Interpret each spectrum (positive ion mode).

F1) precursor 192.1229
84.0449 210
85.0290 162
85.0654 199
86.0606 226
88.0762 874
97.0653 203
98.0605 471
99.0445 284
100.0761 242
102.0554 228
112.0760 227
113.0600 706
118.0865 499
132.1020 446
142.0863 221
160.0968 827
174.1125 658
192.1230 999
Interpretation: Ion C8H18NO4+, likely [M+H]+ of C8H17NO4; structure open. Estimated probability 0.87. Retention 0.9 min.
Peak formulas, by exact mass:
  84.0449: C4H6NO+
  85.0290: C4H5O2+
  85.0654: C5H9O+
  86.0606: C4H8NO+
  88.0762: C4H10NO+
  97.0653: C6H9O+ (loss of C2H9NO3)
  98.0605: C5H8NO+ (loss of C3H10O3)
  99.0445: C5H7O2+ (loss of C3H11NO2)
  100.0761: C5H10NO+ (loss of C3H8O3)
  102.0554: C4H8NO2+ (loss of C4H10O2)
  112.0760: C6H10NO+ (loss of C2H8O3)
  113.0600: C6H9O2+ (loss of C2H9NO2)
  118.0865: C5H12NO2+ (loss of C3H6O2)
  132.1020: C6H14NO2+ (loss of C2H4O2)
  142.0863: C7H12NO2+ (loss of CH6O2)
  160.0968: C7H14NO3+ (loss of CH4O)
  174.1125: C8H16NO3+ (loss of H2O)
  192.1230: C8H18NO4+ (precursor)

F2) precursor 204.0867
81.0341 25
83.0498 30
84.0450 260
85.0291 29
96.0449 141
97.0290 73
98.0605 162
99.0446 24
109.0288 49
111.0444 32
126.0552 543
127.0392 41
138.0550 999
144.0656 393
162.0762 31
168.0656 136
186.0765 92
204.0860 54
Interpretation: The ion is C8H14NO5+. Likely class: Organooxygen compounds. Possibly formed in the source. Estimated probability 1.00. Retention 0.7 min.
Peak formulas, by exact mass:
  84.0450: C4H6NO+
  96.0449: C5H6NO+
  97.0290: C5H5O2+
  98.0605: C5H8NO+
  109.0288: C6H5O2+ (loss of C2H9NO3)
  126.0552: C6H8NO2+ (loss of C2H6O3)
  127.0392: C6H7O3+ (loss of C2H7NO2)
  138.0550: C7H8NO2+ (loss of CH6O3)
  144.0656: C6H10NO3+ (loss of C2H4O2)
  168.0656: C8H10NO3+ (loss of 2 H2O)
  186.0765: C8H12NO4+ (loss of H2O)
  204.0860: C8H14NO5+ (precursor)

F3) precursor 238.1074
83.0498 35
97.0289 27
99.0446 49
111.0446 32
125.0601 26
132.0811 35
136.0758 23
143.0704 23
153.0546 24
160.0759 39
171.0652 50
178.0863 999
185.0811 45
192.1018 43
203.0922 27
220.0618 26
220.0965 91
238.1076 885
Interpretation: Ion C12H16NO4+, likely [M+H]+ of C12H15NO4; structure open. Estimated probability 0.90. Retention 1.0 min.
Peak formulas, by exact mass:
  99.0446: C5H7O2+
  171.0652: C8H11O4+ (loss of C4H5N)
  178.0863: C10H12NO2+ (loss of C2H4O2)
  185.0811: C9H13O4+ (loss of C3H3N)
  192.1018: C11H14NO2+ (loss of CH2O2)
  220.0965: C12H14NO3+ (loss of H2O)
  238.1076: C12H16NO4+ (precursor)

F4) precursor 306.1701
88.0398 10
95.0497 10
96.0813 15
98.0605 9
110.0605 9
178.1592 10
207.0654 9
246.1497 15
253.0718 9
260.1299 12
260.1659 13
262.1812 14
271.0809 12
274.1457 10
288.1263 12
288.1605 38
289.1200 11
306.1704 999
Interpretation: The ion is C17H24NO4+. Estimated probability 0.97. Retention 0.7 min.
Peak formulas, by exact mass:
  88.0398: C3H6NO2+
  95.0497: C6H7O+
  96.0813: C6H10N+
  98.0605: C5H8NO+
  110.0605: C6H8NO+
  178.1592: C12H20N+
  207.0654: C11H11O4+ (loss of C6H13N)
  246.1497: C15H20NO2+ (loss of C2H4O2)
  260.1659: C16H22NO2+ (loss of CH2O2)
  262.1812: C16H24NO2+ (loss of CO2)
  288.1605: C17H22NO3+ (loss of H2O)
  306.1704: C17H24NO4+ (precursor)

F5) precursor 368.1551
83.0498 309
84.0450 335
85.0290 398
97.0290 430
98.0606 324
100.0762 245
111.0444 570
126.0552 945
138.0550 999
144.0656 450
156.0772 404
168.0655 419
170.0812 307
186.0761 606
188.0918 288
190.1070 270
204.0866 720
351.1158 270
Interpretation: Ion C14H26NO10+, likely [M+H]+ of C14H25NO10; structure open. Estimated probability 0.94. Retention 0.9 min.
Peak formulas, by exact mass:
  83.0498: C5H7O+
  84.0450: C4H6NO+
  85.0290: C4H5O2+
  97.0290: C5H5O2+
  98.0606: C5H8NO+
  100.0762: C5H10NO+
  111.0444: C6H7O2+
  126.0552: C6H8NO2+
  138.0550: C7H8NO2+
  144.0656: C6H10NO3+
  168.0655: C8H10NO3+
  170.0812: C8H12NO3+
  186.0761: C8H12NO4+
  188.0918: C8H14NO4+
  190.1070: C8H16NO4+
  204.0866: C8H14NO5+

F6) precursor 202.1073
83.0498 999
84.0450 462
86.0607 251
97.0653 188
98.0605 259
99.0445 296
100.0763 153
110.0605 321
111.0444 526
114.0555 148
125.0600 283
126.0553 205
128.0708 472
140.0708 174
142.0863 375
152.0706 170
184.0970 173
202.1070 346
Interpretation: The ion is C9H16NO4+. Estimated probability 1.00. Retention 1.2 min.
Peak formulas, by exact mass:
  83.0498: C5H7O+
  84.0450: C4H6NO+
  86.0607: C4H8NO+
  97.0653: C6H9O+
  98.0605: C5H8NO+
  99.0445: C5H7O2+
  100.0763: C5H10NO+
  110.0605: C6H8NO+ (loss of C3H8O3)
  111.0444: C6H7O2+ (loss of C3H9NO2)
  114.0555: C5H8NO2+ (loss of C4H8O2)
  125.0600: C7H9O2+ (loss of C2H7NO2)
  126.0553: C6H8NO2+ (loss of C3H8O2)
  128.0708: C6H10NO2+ (loss of C3H6O2)
  140.0708: C7H10NO2+ (loss of C2H6O2)
  142.0863: C7H12NO2+ (loss of C2H4O2)
  152.0706: C8H10NO2+ (loss of CH6O2)
  184.0970: C9H14NO3+ (loss of H2O)
  202.1070: C9H16NO4+ (precursor)

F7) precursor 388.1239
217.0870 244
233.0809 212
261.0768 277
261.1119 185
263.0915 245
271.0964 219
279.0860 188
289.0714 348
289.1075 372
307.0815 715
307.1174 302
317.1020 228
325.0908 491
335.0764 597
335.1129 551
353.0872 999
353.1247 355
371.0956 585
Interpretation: Ion C16H22NO10+, likely [M+NH4]+ of C16H18O10; structure open. Estimated probability 0.92. Retention 1.2 min.
Peak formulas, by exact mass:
  217.0870: C13H13O3+
  233.0809: C13H13O4+
  261.0768: C14H13O5+
  261.1119: C15H17O4+
  263.0915: C14H15O5+
  289.0714: C15H13O6+ (loss of CH9NO4)
  307.0815: C15H15O7+ (loss of CH7NO3)
  335.0764: C16H15O8+ (loss of 2 H2O + NH3)
  353.0872: C16H17O9+ (loss of H2O + NH3)

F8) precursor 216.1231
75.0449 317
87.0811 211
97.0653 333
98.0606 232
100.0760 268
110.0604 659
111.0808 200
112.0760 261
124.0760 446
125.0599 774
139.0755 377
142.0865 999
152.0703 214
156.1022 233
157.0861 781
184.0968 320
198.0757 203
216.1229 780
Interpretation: The ion is C10H18NO4+. Estimated probability 1.00. Retention 1.2 min.
Peak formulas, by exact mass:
  75.0449: C3H7O2+
  87.0811: C5H11O+
  97.0653: C6H9O+
  98.0606: C5H8NO+
  100.0760: C5H10NO+
  110.0604: C6H8NO+
  111.0808: C7H11O+
  112.0760: C6H10NO+
  124.0760: C7H10NO+ (loss of C3H8O3)
  125.0599: C7H9O2+ (loss of C3H9NO2)
  139.0755: C8H11O2+ (loss of C2H7NO2)
  142.0865: C7H12NO2+ (loss of C3H6O2)
  152.0703: C8H10NO2+ (loss of C2H8O2)
  156.1022: C8H14NO2+ (loss of C2H4O2)
  157.0861: C8H13O3+ (loss of C2H5NO)
  184.0968: C9H14NO3+ (loss of CH4O)
  216.1229: C10H18NO4+ (precursor)

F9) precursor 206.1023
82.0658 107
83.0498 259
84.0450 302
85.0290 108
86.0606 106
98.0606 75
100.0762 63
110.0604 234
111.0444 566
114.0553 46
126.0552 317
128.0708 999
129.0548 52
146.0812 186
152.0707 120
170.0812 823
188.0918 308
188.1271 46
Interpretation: The ion is C8H16NO5+. Estimated probability 1.00. Retention 0.8 min.
Peak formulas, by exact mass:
  82.0658: C5H8N+
  83.0498: C5H7O+
  84.0450: C4H6NO+
  85.0290: C4H5O2+
  86.0606: C4H8NO+
  98.0606: C5H8NO+
  100.0762: C5H10NO+
  110.0604: C6H8NO+ (loss of C2H8O4)
  111.0444: C6H7O2+ (loss of C2H9NO3)
  114.0553: C5H8NO2+ (loss of C3H8O3)
  126.0552: C6H8NO2+ (loss of C2H8O3)
  128.0708: C6H10NO2+ (loss of C2H6O3)
  129.0548: C6H9O3+ (loss of C2H7NO2)
  146.0812: C6H12NO3+ (loss of C2H4O2)
  152.0707: C8H10NO2+ (loss of 3 H2O)
  170.0812: C8H12NO3+ (loss of 2 H2O)
  188.0918: C8H14NO4+ (loss of H2O)

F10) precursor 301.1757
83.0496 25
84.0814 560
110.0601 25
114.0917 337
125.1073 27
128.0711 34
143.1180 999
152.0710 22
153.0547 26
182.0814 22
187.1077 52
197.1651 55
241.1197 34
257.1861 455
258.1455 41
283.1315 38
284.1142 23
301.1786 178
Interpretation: Ion formula probably C14H25N2O5+. Estimated probability 0.85. Retention 1.1 min.
Peak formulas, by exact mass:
  84.0814: C5H10N+
  114.0917: C6H12NO+
  143.1180: C7H15N2O+
  187.1077: C8H15N2O3+
  197.1651: C11H21N2O+
  257.1861: C13H25N2O3+ (loss of CO2)
  301.1786: C14H25N2O5+ (precursor)

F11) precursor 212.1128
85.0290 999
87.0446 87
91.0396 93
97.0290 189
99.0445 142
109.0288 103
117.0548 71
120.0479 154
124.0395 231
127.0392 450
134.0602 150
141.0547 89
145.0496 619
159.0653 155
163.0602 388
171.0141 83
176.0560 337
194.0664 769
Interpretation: The ion is C7H18NO6+. Likely class: Organooxygen compounds. Estimated probability 1.00. Retention 0.8 min.
Peak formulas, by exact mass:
  85.0290: C4H5O2+
  87.0446: C4H7O2+
  91.0396: C3H7O3+
  97.0290: C5H5O2+
  99.0445: C5H7O2+
  109.0288: C6H5O2+
  117.0548: C5H9O3+ (loss of C2H9NO3)
  127.0392: C6H7O3+ (loss of CH11NO3)
  141.0547: C7H9O3+ (loss of H9NO3)
  145.0496: C6H9O4+ (loss of CH9NO2)
  159.0653: C7H11O4+ (loss of 2 H2O + NH3)
  163.0602: C6H11O5+ (loss of CH7NO)

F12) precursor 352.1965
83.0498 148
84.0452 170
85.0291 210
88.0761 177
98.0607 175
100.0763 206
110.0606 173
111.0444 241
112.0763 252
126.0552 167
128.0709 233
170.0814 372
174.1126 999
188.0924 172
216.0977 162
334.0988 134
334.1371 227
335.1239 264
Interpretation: Ion C15H30NO8+, likely [M+H]+ of C15H29NO8; structure open. Likely class: Organooxygen compounds. Estimated probability 0.95. Retention 1.0 min.
Peak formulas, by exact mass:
  83.0498: C5H7O+
  84.0452: C4H6NO+
  85.0291: C4H5O2+
  88.0761: C4H10NO+
  98.0607: C5H8NO+
  100.0763: C5H10NO+
  110.0606: C6H8NO+
  111.0444: C6H7O2+
  112.0763: C6H10NO+
  126.0552: C6H8NO2+
  128.0709: C6H10NO2+
  170.0814: C8H12NO3+
  174.1126: C8H16NO3+
  188.0924: C8H14NO4+

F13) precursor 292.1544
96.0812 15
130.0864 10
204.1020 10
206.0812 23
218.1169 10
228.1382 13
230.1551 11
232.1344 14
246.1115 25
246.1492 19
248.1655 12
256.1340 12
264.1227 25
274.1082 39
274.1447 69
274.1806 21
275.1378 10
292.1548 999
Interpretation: The ion is C16H22NO4+. Estimated probability 0.97. Retention 0.7 min.
Peak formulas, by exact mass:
  96.0812: C6H10N+
  130.0864: C6H12NO2+
  204.1020: C12H14NO2+ (loss of C4H8O2)
  206.0812: C11H12NO3+ (loss of C5H10O)
  228.1382: C15H18NO+ (loss of CH2O2 + H2O)
  230.1551: C15H20NO+ (loss of CH2O3)
  232.1344: C14H18NO2+ (loss of C2H4O2)
  246.1492: C15H20NO2+ (loss of CH2O2)
  248.1655: C15H22NO2+ (loss of CO2)
  256.1340: C16H18NO2+ (loss of 2 H2O)
  274.1447: C16H20NO3+ (loss of H2O)
  292.1548: C16H22NO4+ (precursor)

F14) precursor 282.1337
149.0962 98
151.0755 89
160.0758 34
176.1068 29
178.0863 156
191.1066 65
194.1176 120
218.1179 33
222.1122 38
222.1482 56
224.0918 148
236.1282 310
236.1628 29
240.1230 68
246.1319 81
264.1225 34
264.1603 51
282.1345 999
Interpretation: Ion C14H20NO5+, likely [M+H]+ of C14H19NO5; structure open. Likely class: Carboxylic acids and derivatives. Estimated probability 0.94. Retention 0.6 min.
Structure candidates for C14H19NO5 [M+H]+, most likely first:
  CC(=O)C=CC=C(C)C1CNC(C(=O)O)C1CC(=O)O (in silico), p=0.22
  none of these, p=0.78
Peak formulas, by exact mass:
  149.0962: C10H13O+
  151.0755: C9H11O2+
  160.0758: C10H10NO+
  176.1068: C11H14NO+
  178.0863: C10H12NO2+
  191.1066: C12H15O2+ (loss of C2H5NO3)
  194.1176: C11H16NO2+ (loss of C3H4O3)
  218.1179: C13H16NO2+ (loss of CH2O2 + H2O)
  222.1122: C12H16NO3+ (loss of C2H4O2)
  224.0918: C11H14NO4+ (loss of C3H6O)
  236.1282: C13H18NO3+ (loss of CH2O2)
  240.1230: C12H18NO4+ (loss of C2H2O)
  282.1345: C14H20NO5+ (precursor)

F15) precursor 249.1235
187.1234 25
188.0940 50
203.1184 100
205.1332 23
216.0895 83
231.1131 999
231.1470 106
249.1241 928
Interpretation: Ion C13H17N2O3+, likely [M+H]+ of C13H16N2O3; structure open. Estimated probability 0.92. Retention 0.7 min.
Structure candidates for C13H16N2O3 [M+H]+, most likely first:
  Cc1c(N)c(O)c2c(C)c3n(c2c1O)CCC3O, p=0.05
  Cc1c(CO)c2c(n1C)C(=O)C=C(N(C)C)C2=O, p=0.05
  CC1=C(N2CC2)C(=O)C(CCO)=C(N2CC2)C1=O, p=0.03
  none of these, p=0.87
Peak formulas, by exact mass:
  203.1184: C12H15N2O+ (loss of CH2O2)
  231.1131: C13H15N2O2+ (loss of H2O)
  249.1241: C13H17N2O3+ (precursor)

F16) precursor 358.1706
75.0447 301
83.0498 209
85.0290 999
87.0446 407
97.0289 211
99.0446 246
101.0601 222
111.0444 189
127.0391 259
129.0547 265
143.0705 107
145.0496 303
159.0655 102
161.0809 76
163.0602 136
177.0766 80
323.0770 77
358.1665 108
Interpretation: Ion C13H28NO10+, likely [M+NH4]+ of C13H24O10; structure open. Estimated probability 0.97. Retention 0.9 min.
Peak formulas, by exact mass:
  75.0447: C3H7O2+
  83.0498: C5H7O+
  85.0290: C4H5O2+
  87.0446: C4H7O2+
  97.0289: C5H5O2+
  99.0446: C5H7O2+
  101.0601: C5H9O2+
  111.0444: C6H7O2+
  127.0391: C6H7O3+
  129.0547: C6H9O3+
  143.0705: C7H11O3+
  145.0496: C6H9O4+
  159.0655: C7H11O4+
  161.0809: C7H13O4+
  163.0602: C6H11O5+
  177.0766: C7H13O5+

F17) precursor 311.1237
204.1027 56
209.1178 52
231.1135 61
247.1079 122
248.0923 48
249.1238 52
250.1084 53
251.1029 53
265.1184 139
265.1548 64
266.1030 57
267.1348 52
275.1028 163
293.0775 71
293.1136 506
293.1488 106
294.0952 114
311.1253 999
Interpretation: Ion C14H19N2O6+, likely [M+H]+ of C14H18N2O6; structure open. Estimated probability 0.85. Retention 1.0 min.
Peak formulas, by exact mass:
  204.1027: C12H14NO2+
  209.1178: C12H17O3+
  231.1135: C13H15N2O2+ (loss of CH4O4)
  247.1079: C13H15N2O3+ (loss of CH2O2 + H2O)
  248.0923: C13H14NO4+ (loss of CH5NO2)
  249.1238: C13H17N2O3+ (loss of CH2O3)
  250.1084: C13H16NO4+ (loss of CH3NO2)
  251.1029: C12H15N2O4+ (loss of C2H4O2)
  265.1184: C13H17N2O4+ (loss of CH2O2)
  266.1030: C13H16NO5+ (loss of CH3NO)
  267.1348: C13H19N2O4+ (loss of CO2)
  275.1028: C14H15N2O4+ (loss of 2 H2O)
  293.1136: C14H17N2O5+ (loss of H2O)
  311.1253: C14H19N2O6+ (precursor)

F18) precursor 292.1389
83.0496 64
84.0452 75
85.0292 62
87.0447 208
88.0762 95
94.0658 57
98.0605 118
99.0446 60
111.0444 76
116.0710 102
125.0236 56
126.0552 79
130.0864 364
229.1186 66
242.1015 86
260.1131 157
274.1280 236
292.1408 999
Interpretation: The ion is C12H22NO7+. Estimated probability 0.99. Retention 0.9 min.
Peak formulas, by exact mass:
  83.0496: C5H7O+
  84.0452: C4H6NO+
  85.0292: C4H5O2+
  87.0447: C4H7O2+
  88.0762: C4H10NO+
  94.0658: C6H8N+
  98.0605: C5H8NO+
  99.0446: C5H7O2+
  111.0444: C6H7O2+
  116.0710: C5H10NO2+
  125.0236: C6H5O3+
  126.0552: C6H8NO2+
  130.0864: C6H12NO2+
  260.1131: C11H18NO6+ (loss of CH4O)
  292.1408: C12H22NO7+ (precursor)

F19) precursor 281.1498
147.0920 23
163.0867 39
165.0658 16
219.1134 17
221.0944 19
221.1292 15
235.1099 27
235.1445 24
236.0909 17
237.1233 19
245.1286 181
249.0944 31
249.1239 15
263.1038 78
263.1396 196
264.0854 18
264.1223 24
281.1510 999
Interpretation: The ion is C14H21N2O4+. Estimated probability 0.99. Retention 0.7 min.
Structure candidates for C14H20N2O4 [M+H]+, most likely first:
  NCCCC(NC(Cc1ccccc1)C(=O)O)C(=O)O, p=0.15
  2,5-bis(propylamino)terephthalic acid, CCCNc1cc(C(=O)O)c(NCCC)cc1C(=O)O, p=0.09
  none of these, p=0.76
Peak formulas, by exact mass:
  147.0920: C9H11N2+
  163.0867: C9H11N2O+
  165.0658: C8H9N2O2+
  219.1134: C12H15N2O2+ (loss of C2H6O2)
  221.1292: C12H17N2O2+ (loss of C2H4O2)
  235.1445: C13H19N2O2+ (loss of CH2O2)
  237.1233: C12H17N2O3+ (loss of C2H4O)
  245.1286: C14H17N2O2+ (loss of 2 H2O)
  249.1239: C13H17N2O3+ (loss of CH4O)
  263.1396: C14H19N2O3+ (loss of H2O)
  281.1510: C14H21N2O4+ (precursor)

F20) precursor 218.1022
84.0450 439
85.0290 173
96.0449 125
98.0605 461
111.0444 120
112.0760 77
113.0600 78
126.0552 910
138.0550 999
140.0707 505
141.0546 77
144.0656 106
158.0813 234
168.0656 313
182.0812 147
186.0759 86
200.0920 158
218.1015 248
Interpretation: The ion is C9H16NO5+. Estimated probability 1.00. Retention 0.9 min.
Peak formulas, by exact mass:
  84.0450: C4H6NO+
  85.0290: C4H5O2+
  96.0449: C5H6NO+
  98.0605: C5H8NO+
  111.0444: C6H7O2+
  112.0760: C6H10NO+
  113.0600: C6H9O2+
  126.0552: C6H8NO2+ (loss of C3H8O3)
  138.0550: C7H8NO2+ (loss of C2H8O3)
  140.0707: C7H10NO2+ (loss of C2H6O3)
  141.0546: C7H9O3+ (loss of C2H7NO2)
  144.0656: C6H10NO3+ (loss of C3H6O2)
  158.0813: C7H12NO3+ (loss of C2H4O2)
  168.0656: C8H10NO3+ (loss of CH6O2)
  182.0812: C9H12NO3+ (loss of 2 H2O)
  186.0759: C8H12NO4+ (loss of CH4O)
  200.0920: C9H14NO4+ (loss of H2O)
  218.1015: C9H16NO5+ (precursor)

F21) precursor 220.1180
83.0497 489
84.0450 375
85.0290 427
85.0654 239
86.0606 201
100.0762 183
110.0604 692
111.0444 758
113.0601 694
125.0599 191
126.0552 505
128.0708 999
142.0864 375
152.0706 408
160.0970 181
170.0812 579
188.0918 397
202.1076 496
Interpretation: Ion C9H18NO5+, likely [M+H]+ of C9H17NO5; structure open. Likely class: Organooxygen compounds. Estimated probability 0.97. Retention 0.9 min.
Peak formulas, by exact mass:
  83.0497: C5H7O+
  84.0450: C4H6NO+
  85.0290: C4H5O2+
  85.0654: C5H9O+
  86.0606: C4H8NO+
  100.0762: C5H10NO+
  110.0604: C6H8NO+
  111.0444: C6H7O2+
  113.0601: C6H9O2+
  125.0599: C7H9O2+ (loss of C2H9NO3)
  126.0552: C6H8NO2+ (loss of C3H10O3)
  128.0708: C6H10NO2+ (loss of C3H8O3)
  142.0864: C7H12NO2+ (loss of C2H6O3)
  152.0706: C8H10NO2+ (loss of CH8O3)
  160.0970: C7H14NO3+ (loss of C2H4O2)
  170.0812: C8H12NO3+ (loss of CH6O2)
  188.0918: C8H14NO4+ (loss of CH4O)
  202.1076: C9H16NO4+ (loss of H2O)

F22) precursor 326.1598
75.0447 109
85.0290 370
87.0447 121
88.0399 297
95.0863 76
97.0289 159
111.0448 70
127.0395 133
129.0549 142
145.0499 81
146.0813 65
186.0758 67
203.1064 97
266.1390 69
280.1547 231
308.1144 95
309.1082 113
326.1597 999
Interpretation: The ion is C16H24NO6+. Estimated probability 0.91. Retention 0.7 min.
Peak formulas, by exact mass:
  75.0447: C3H7O2+
  85.0290: C4H5O2+
  87.0447: C4H7O2+
  88.0399: C3H6NO2+
  95.0863: C7H11+
  97.0289: C5H5O2+
  111.0448: C6H7O2+
  127.0395: C6H7O3+
  129.0549: C6H9O3+
  145.0499: C6H9O4+
  146.0813: C6H12NO3+
  186.0758: C8H12NO4+
  203.1064: C13H15O2+
  266.1390: C14H20NO4+ (loss of C2H4O2)
  280.1547: C15H22NO4+ (loss of CH2O2)
  326.1597: C16H24NO6+ (precursor)

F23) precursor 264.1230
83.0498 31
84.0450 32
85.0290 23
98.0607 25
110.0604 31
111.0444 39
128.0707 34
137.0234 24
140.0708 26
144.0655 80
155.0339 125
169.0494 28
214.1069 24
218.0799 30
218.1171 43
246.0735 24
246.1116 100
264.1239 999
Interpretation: The ion is C14H18NO4+. Estimated probability 1.00. Retention 1.2 min.
Peak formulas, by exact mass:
  83.0498: C5H7O+
  84.0450: C4H6NO+
  85.0290: C4H5O2+
  98.0607: C5H8NO+
  110.0604: C6H8NO+
  111.0444: C6H7O2+
  128.0707: C6H10NO2+
  137.0234: C7H5O3+
  140.0708: C7H10NO2+
  144.0655: C6H10NO3+
  155.0339: C7H7O4+
  169.0494: C8H9O4+ (loss of C6H9N)
  264.1239: C14H18NO4+ (precursor)

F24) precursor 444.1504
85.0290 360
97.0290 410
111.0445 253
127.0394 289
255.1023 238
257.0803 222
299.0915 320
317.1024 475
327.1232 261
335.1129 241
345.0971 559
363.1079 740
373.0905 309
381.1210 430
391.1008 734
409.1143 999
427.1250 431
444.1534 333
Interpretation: Ion C19H26NO11+, likely [M+NH4]+ of C19H22O11; structure open. Estimated probability 0.94. Retention 0.7 min.
Peak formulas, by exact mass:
  85.0290: C4H5O2+
  97.0290: C5H5O2+
  111.0445: C6H7O2+
  127.0394: C6H7O3+
  255.1023: C16H15O3+
  299.0915: C17H15O5+
  317.1024: C17H17O6+
  335.1129: C17H19O7+
  345.0971: C18H17O7+ (loss of CH9NO4)
  363.1079: C18H19O8+ (loss of CH7NO3)
  409.1143: C19H21O10+ (loss of H2O + NH3)
  427.1250: C19H23O11+ (loss of NH3)
  444.1534: C19H26NO11+ (precursor)

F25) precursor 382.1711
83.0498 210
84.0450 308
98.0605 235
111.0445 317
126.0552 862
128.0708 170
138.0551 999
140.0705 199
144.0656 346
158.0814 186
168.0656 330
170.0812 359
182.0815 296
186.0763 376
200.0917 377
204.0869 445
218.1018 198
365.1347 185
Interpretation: Ion C15H28NO10+, likely [M+H]+ of C15H27NO10; structure open. Estimated probability 0.98. Retention 1.0 min.
Peak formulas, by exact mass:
  83.0498: C5H7O+
  84.0450: C4H6NO+
  98.0605: C5H8NO+
  111.0445: C6H7O2+
  126.0552: C6H8NO2+
  128.0708: C6H10NO2+
  138.0551: C7H8NO2+
  140.0705: C7H10NO2+
  144.0656: C6H10NO3+
  158.0814: C7H12NO3+
  168.0656: C8H10NO3+
  170.0812: C8H12NO3+
  182.0815: C9H12NO3+
  186.0763: C8H12NO4+
  200.0917: C9H14NO4+
  204.0869: C8H14NO5+

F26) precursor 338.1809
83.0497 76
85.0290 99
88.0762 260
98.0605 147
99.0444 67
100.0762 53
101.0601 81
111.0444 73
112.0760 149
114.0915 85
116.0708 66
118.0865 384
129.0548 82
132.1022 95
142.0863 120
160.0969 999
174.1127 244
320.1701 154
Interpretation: The ion is C14H28NO8+. Estimated probability 0.99. Retention 0.9 min.
Peak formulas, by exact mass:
  83.0497: C5H7O+
  85.0290: C4H5O2+
  88.0762: C4H10NO+
  98.0605: C5H8NO+
  99.0444: C5H7O2+
  100.0762: C5H10NO+
  101.0601: C5H9O2+
  111.0444: C6H7O2+
  112.0760: C6H10NO+
  114.0915: C6H12NO+
  116.0708: C5H10NO2+
  118.0865: C5H12NO2+
  129.0548: C6H9O3+
  132.1022: C6H14NO2+
  142.0863: C7H12NO2+
  160.0969: C7H14NO3+
  174.1127: C8H16NO3+

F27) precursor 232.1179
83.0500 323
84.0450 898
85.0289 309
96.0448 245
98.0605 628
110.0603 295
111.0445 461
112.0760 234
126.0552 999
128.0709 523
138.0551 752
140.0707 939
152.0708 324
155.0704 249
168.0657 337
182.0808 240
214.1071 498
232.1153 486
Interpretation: The ion is C10H18NO5+. Estimated probability 1.00. Retention 1.0 min.
Peak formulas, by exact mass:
  83.0500: C5H7O+
  84.0450: C4H6NO+
  85.0289: C4H5O2+
  96.0448: C5H6NO+
  98.0605: C5H8NO+
  110.0603: C6H8NO+
  111.0445: C6H7O2+
  112.0760: C6H10NO+
  126.0552: C6H8NO2+
  128.0709: C6H10NO2+
  138.0551: C7H8NO2+ (loss of C3H10O3)
  140.0707: C7H10NO2+ (loss of C3H8O3)
  152.0708: C8H10NO2+ (loss of C2H8O3)
  155.0704: C8H11O3+ (loss of C2H7NO2)
  168.0657: C8H10NO3+ (loss of C2H8O2)
  182.0808: C9H12NO3+ (loss of CH6O2)
  214.1071: C10H16NO4+ (loss of H2O)

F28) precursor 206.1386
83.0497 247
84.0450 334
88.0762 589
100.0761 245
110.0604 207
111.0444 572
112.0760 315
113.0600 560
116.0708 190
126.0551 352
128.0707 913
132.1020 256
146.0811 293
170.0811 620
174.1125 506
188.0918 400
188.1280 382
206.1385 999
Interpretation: The ion is C9H20NO4+. Estimated probability 1.00. Retention 0.8 min.
Peak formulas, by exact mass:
  83.0497: C5H7O+
  84.0450: C4H6NO+
  88.0762: C4H10NO+
  100.0761: C5H10NO+
  110.0604: C6H8NO+ (loss of C3H12O3)
  111.0444: C6H7O2+ (loss of C3H13NO2)
  112.0760: C6H10NO+ (loss of C3H10O3)
  113.0600: C6H9O2+ (loss of C3H11NO2)
  116.0708: C5H10NO2+ (loss of C4H10O2)
  126.0551: C6H8NO2+ (loss of C3H12O2)
  128.0707: C6H10NO2+ (loss of C3H10O2)
  132.1020: C6H14NO2+ (loss of C3H6O2)
  146.0811: C6H12NO3+ (loss of C3H8O)
  174.1125: C8H16NO3+ (loss of CH4O)
  188.1280: C9H18NO3+ (loss of H2O)
  206.1385: C9H20NO4+ (precursor)

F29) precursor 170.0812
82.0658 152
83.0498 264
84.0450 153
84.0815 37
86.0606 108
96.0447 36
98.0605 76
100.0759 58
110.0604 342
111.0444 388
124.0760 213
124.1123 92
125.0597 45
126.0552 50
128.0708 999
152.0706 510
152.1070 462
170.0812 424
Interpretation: The ion is C8H12NO3+. Possibly formed in the source. Estimated probability 1.00. Retention 0.9 min.
Peak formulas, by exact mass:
  82.0658: C5H8N+ (loss of C3H4O3)
  83.0498: C5H7O+ (loss of C3H5NO2)
  84.0450: C4H6NO+ (loss of C4H6O2)
  86.0606: C4H8NO+ (loss of C4H4O2)
  98.0605: C5H8NO+ (loss of C3H4O2)
  100.0759: C5H10NO+ (loss of C3H2O2)
  110.0604: C6H8NO+ (loss of C2H4O2)
  111.0444: C6H7O2+ (loss of C2H5NO)
  124.0760: C7H10NO+ (loss of CH2O2)
  125.0597: C7H9O2+ (loss of CH3NO)
  126.0552: C6H8NO2+ (loss of C2H4O)
  128.0708: C6H10NO2+ (loss of C2H2O)
  152.0706: C8H10NO2+ (loss of H2O)
  170.0812: C8H12NO3+ (precursor)

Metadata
Source given for the study: environmental samples
Mass spectrometer: Q Exactive
Preparation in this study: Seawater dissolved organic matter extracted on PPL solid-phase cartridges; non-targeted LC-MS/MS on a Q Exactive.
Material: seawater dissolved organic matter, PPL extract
Extract: PPL solid-phase extraction
Setting: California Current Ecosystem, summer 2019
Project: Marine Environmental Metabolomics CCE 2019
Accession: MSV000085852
